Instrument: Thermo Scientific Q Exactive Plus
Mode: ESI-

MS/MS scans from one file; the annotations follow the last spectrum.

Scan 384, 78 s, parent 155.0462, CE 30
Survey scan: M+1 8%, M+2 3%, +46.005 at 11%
**big peaks** 111.0199 [C4H3N2O2- loss of C2H4O] 155.0462 [precursor]
**mid-size peaks** 112.0402 [C5H6NO2- loss of HNCO]
Scan 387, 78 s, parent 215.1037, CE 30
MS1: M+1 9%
**big peaks** 114.0560 [C5H8NO2-] 125.0242 [C6H5O3- loss of C3H10N2O] 171.0775 [C7H11N2O3- loss of C2H4O] 215.1040 [precursor]
**mid-size peaks** 86.0246 [C3H4NO2-] 154.0509 [C7H8NO3- loss of C2H7NO] 172.0613 [C7H10NO4- loss of C2H5N]
**small peaks** 83.0506 84.0453 96.0453 [C5H6NO-] 110.0607 [C6H8NO-] 124.8368 144.0088 167.0342 173.0936 [C7H13N2O3- loss of C2H2O] 198.0412
Scan 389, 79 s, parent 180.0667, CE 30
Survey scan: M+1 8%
**big peaks** 119.0501 [C8H7O- loss of CH3NO2] 136.0402 163.0400 [C9H7O3- loss of NH3] 180.0665 [precursor]
**mid-size peaks** 72.0091 [C2H2NO2-] 93.0344 [C6H5O- (*c1ccc(O)cc1)]
**small peaks** 68.9445 74.0245 [C2H4NO2- glycinate] 92.0507 106.0422 164.0432
Scan 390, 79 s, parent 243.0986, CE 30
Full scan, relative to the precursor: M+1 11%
**big peaks** 114.0559 [C5H8NO2-] 128.0352 [C5H6NO3-]
**mid-size peaks** 99.9257 110.0247 [C5H4NO2-] 173.9625 243.0986 [precursor]
**small peaks** 71.0138 82.0298 100.0402 127.0514 153.0306 [C6H5N2O3- loss of C4H10O2] 181.0983 [C9H13N2O2- loss of CH2O3] 199.1094 [C9H15N2O3- loss of CO2] 200.0564 [C8H10NO5- loss of C2H5N] 225.0886 [C10H13N2O4- loss of H2O]
Scan 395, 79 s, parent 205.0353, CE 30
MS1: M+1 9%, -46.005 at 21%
**big peaks** 125.0243 [C6H5O3- loss of CH4O4] 145.0140 [C5H5O5- loss of C2H4O2] 159.0661 187.0244 [C7H7O6- loss of H2O] 205.0353 [precursor]
**mid-size peaks** 87.0087 [C3H3O3-] 99.0451 [C5H7O2-] 101.0242 [C4H5O3-] 111.0086 [C5H3O3- loss of C2H6O4] 115.0398 [C5H7O3- loss of C2H2O4] 143.0348 [C6H7O4- loss of CH2O3]
**small peaks** 71.0505 [C4H7O-] 72.9930 [C2HO3-] 73.0293 85.0293 [C4H5O2-] 121.0292 123.0450 160.0400 161.0037
Scan 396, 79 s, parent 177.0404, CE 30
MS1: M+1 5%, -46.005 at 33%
**big peaks** 87.0087 [C3H3O3- loss of C3H6O3] 115.0400 [C5H7O3- loss of CH2O3] 159.0299 [C6H7O5- loss of H2O] 177.0407 [precursor]
**mid-size peaks** 71.0501 [C4H7O-] 85.0295 [C4H5O2- loss of C2H4O4]
**small peaks** 59.0138 [C2H3O2-] 72.9932 75.0086 [C2H3O3-] 87.0453 [C4H7O2- loss of C2H2O4] 89.0243 [C3H5O3- loss of C3H4O3] 97.0296 101.0242 [C4H5O3- loss of C2H4O3] 113.0242 131.0349 [C5H7O4- loss of CH2O2] 133.0505 [C5H9O4- loss of CO2] 141.0188 149.0608
Scan 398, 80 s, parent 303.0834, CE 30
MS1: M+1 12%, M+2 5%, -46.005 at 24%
**big peaks** 96.0090 [C4H2NO2-] 128.0352 [C5H6NO3- (*C(CC(=O)O)NC(C)=O)] 285.0725 [C11H13N2O7- loss of H2O]
**mid-size peaks** 58.0298 [C2H4NO-] 146.0459 [C5H8NO4- (*NC(CCC(=O)O)C(=O)O)] 155.0461 [C6H7N2O3-] 182.0455 [C8H8NO4-]
**small peaks** 96.9929 [C4HO3-] 102.0560 [C4H8NO2-] 129.0190 [C5H5O4- (*C(CCC(=O)O)C(=O)O)] 226.0355 [C9H8NO6- loss of C2H7NO2] 303.0840 [precursor]
Scan 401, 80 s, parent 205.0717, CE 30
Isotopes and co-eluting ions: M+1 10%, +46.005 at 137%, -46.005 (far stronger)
**big peaks** 125.0243 [C6H5O3- loss of C2H8O3] 145.0141 [C5H5O5- loss of C3H8O] 159.0662 [C7H11O4- loss of CH2O2]
**mid-size peaks** 99.0451 [C5H7O2-] 101.0244 [C4H5O3-] 111.0087 [C5H3O3- loss of C3H10O3] 115.0401 [C5H7O3- loss of C3H6O3] 143.0349 [C6H7O4- loss of C2H6O2] 187.0248
**small peaks** 85.0293 87.0087 [C3H3O3-] 121.0293 123.0453 [C7H7O2- loss of CH6O4]
Scan 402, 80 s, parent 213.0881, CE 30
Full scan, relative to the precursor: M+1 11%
**big peaks** 58.0298 [C2H4NO-] 98.0610 [C5H8NO-] 110.0609 [C6H8NO-] 171.0774 [C7H11N2O3- loss of C2H2O] 213.0881 [precursor]
**mid-size peaks** 57.0345 [C3H5O-]
**small peaks** 61.9883 114.0559 [C5H8NO2- loss of C4H5NO2] 169.0987 [C8H13N2O2- loss of CO2]
Scan 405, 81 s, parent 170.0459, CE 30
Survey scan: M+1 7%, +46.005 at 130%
**big peaks** 128.0352 [C5H6NO3- loss of C2H2O]
**small peaks** 100.0404 170.0462 [precursor]
Scan 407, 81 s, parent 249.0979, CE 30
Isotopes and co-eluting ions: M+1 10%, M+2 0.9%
**big peaks** 89.0243 [C3H5O3-]
**mid-size peaks** 134.0471
Scan 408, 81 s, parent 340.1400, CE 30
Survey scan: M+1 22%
**big peaks** 180.0665 [C9H10NO3-]
**mid-size peaks** 159.0662 [C7H11O4-] 163.0400 [C9H7O3-]
**small peaks** 119.0501
Scan 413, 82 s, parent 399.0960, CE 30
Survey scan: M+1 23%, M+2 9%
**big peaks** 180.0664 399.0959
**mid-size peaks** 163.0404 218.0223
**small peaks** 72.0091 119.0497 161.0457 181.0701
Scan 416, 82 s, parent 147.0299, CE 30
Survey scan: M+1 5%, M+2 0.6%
**big peaks** 85.0294 [C4H5O2- loss of CH2O3] 87.0087 [C3H3O3- loss of C2H4O2] 129.0192 [C5H5O4- loss of H2O] 147.0298 [precursor]
**mid-size peaks** 57.0345 [C3H5O- loss of C2H2O4] 101.0243 [C4H5O3- loss of CH2O2] 103.0400 [C4H7O3- loss of CO2]
**small peaks** 59.0138 [C2H3O2- loss of C3H4O3] 130.0225
Scan 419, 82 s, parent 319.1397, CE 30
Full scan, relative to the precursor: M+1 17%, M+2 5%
**big peaks** 159.0662 [C7H11O4-]
**small peaks** 121.0293
Scan 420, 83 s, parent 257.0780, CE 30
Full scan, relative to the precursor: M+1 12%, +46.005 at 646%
**big peaks** 128.0352 [C5H6NO3-] 239.0672 [C10H11N2O5- loss of H2O] 257.0782 [precursor]
**mid-size peaks** 96.9695 117.0194 [C4H5O4-] 127.0514 [C5H7N2O2-] 167.0460 [C7H7N2O3- loss of C3H6O3] 169.0983 [C8H13N2O2- loss of C2O4] 213.0882 [C9H13N2O4- loss of CO2]
**small peaks** 58.0298 63.0215 73.0294 [C3H5O2-] 82.0298 [C4H4NO-] 84.0453 [C4H6NO-] 98.0609 [C5H8NO-] 109.0768 111.0200 [C4H3N2O2-] 112.0402 [C5H6NO2-] 114.0558 [C5H8NO2-] 115.9749 130.0876 146.0459 152.0229 171.0765 195.0784 [C9H11N2O3- loss of CH2O3]
Scan 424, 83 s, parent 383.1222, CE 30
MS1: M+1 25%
**big peaks** 61.9883 180.0664 [C9H10NO3-] 202.0479 [C9H9NNaO3-] 383.1222 [precursor]
**mid-size peaks** 163.0405 [C9H7O3-]
**small peaks** 96.0519 198.1288 [C14H16N-] 208.0846 220.0597 [C9H11NNaO4-]
Scan 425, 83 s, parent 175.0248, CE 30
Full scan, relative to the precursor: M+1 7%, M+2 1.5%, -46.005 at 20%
**big peaks** 157.0141 [C6H5O5- loss of H2O]
**mid-size peaks** 69.0346 [C4H5O-] 87.0450 [C4H7O2- loss of C2O4] 113.0243 [C5H5O3- loss of CH2O3] 175.0247 [precursor]
**small peaks** 131.0349 [C5H7O4- loss of CO2]
Scan 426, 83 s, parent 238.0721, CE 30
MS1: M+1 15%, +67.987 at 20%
**big peaks** 138.0557 [C7H8NO2-] 194.0823 [C10H12NO3- loss of CO2] 238.0721 [precursor]
**mid-size peaks** 94.0298 [C5H4NO-]
**small peaks** 60.0724 71.0131 [C3H3O2-] 74.0246 [C2H4NO2-] 83.0491 122.0610 [C7H8NO-] 136.0764 [C8H10NO-] 136.8871 146.0602 [C9H8NO- loss of C2H4O4] 150.0561 [C8H8NO2- loss of C3H4O3] 162.0570 163.0405 [C9H7O3- loss of C2H5NO2] 166.0873 [C9H12NO2- loss of C2O3] 176.0715 [C10H10NO2- loss of CH2O3] 192.0672 [C10H10NO3- loss of CH2O2] 215.9917 220.0614 [C11H10NO4- loss of H2O]
Scan 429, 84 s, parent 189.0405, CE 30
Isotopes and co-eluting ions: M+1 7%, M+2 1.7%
**big peaks** 129.0192 [C5H5O4- loss of C2H4O2] 189.0405 [precursor]
**mid-size peaks** 99.0087 [C4H3O3- loss of C3H6O3] 174.0168 [C6H6O6-•]
**small peaks** 144.9589

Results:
384 (155.0462): Composition C6H7N2O3-; not identified further. (p = 0.96)
387 (215.1037): Likely formula C9H16N2O4 ([M-H]-, ion C9H15N2O4-). Likely class: Carboxylic acids and derivatives. (p = 0.95).
Chance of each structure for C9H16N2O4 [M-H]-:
- H-thr-pro-oh, CC(O)C(N)C(=O)N1CCCC1C(=O)O: 0.22
- prolylthreonine, CC(O)C(NC(=O)C1CCCN1)C(=O)O: 0.10
- not listed: 0.68
389 (180.0667): C9H11NO3, seen as [M-H]-. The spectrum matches Tyrosine, NC(Cc1ccc(O)cc1)C(=O)O (MSI level 2). Isomers are not excluded.
390 (243.0986): Composition C10H15N2O5-; not identified further.
395 (205.0353): Composition C7H9O7-; not identified further. Likely class: Carboxylic acids and derivatives.
396 (177.0404): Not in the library, but it fragments like 3-Hydroxyglutaric acid (O=C(O)CC(O)CC(=O)O) offset by +30.0106 = +CH2O. Formula C6H10O6, [M-H]-. Treat the relationship as a lead only.
398 (303.0834): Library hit: spaglumic acid; C11H16N2O8; [M-H]-; CC(=O)NC(CC(=O)O)C(=O)NC(CCC(=O)O)C(=O)O.
401 (205.0717): Composition C8H13O6-; not identified further. (p = 1.00)
402 (213.0881): Composition C9H13N2O4-; not identified further. (p = 0.99)
405 (170.0459): Composition C7H8NO4-; not identified further. Possibly formed in the source. (p = 1.00)
407 (249.0979): Composition C10H17O7-; not identified further. (p = 0.92)
408 (340.1400): Composition C16H22NO7-; not identified further. Likely class: Carboxylic acids and derivatives. (p = 0.99)
413 (399.0960): No confident match or formula.
416 (147.0299): Composition C5H7O5-; not identified further. Likely class: Fatty Acyls. (p = 1.00)
419 (319.1397): Composition C14H23O8-; not identified further. Likely class: Organooxygen compounds.
420 (257.0780): Composition C10H13N2O6-; not identified further. Likely class: Carboxylic acids and derivatives.
424 (383.1222): Composition C18H20N2NaO6-; not identified further. Another ion of the same compound would help confirm this.
425 (175.0248): Neutral formula C6H8O6 ([M-H]-); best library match Tricarballylic acid, SMILES O=C(O)CC(CC(=O)O)C(=O)O. Stereochemistry is not determined. (Organic acids and derivatives / Carboxylic acids and derivatives)
426 (238.0721): Composition C11H12NO5-; not identified further. (p = 1.00)
429 (189.0405): Composition C7H9O6-; not identified further. (p = 1.00)
